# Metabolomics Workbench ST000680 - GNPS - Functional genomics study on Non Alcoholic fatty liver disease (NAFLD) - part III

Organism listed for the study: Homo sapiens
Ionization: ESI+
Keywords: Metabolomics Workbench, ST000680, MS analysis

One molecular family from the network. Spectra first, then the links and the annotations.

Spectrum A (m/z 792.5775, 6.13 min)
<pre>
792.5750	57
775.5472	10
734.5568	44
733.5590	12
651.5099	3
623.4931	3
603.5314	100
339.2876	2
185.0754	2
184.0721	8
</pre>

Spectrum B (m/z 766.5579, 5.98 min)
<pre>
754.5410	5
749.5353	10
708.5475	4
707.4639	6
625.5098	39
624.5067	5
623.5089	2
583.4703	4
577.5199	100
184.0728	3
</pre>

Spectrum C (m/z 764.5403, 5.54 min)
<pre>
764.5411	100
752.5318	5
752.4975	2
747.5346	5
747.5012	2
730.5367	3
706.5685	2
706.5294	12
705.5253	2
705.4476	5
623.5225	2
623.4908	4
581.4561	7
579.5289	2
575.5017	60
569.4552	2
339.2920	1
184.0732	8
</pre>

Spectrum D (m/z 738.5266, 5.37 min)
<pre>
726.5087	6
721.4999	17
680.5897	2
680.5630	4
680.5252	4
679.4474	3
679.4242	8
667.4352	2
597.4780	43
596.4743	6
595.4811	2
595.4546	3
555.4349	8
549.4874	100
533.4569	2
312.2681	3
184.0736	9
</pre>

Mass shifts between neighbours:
D to B: +28.0313, +C2H4
D to C: +26.0137, +C2H2
B to A: +26.0195, +C2H2

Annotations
D: Main product ions: 721.4999 C38H74O10P+, 549.4874 C35H65O4+. Lipid: PG 32:1 (C38H73O10P, [M+NH4]+). Only the total of carbons and double bonds is known.
B: Peaks explained: 749.5353 C40H78O10P+, 577.5199 C37H69O4+. Level 3: PG 34:1 | C40H77O10P | [M+NH4]+. Sum composition; the individual chains are not resolved.
C: Assigned ions: 623.4908 C37H67O7+, 575.5017 C37H67O4+. Fragments are those of a phosphatidylglycerol (or its isomer BMP). Mass fits PG 34:2, C40H75O10P, as [M+NH4]+. Only the total of carbons and double bonds is known.
A: [M+NH4]+ of PG 36:2, C42H79O10P (rule-based lipid annotation).
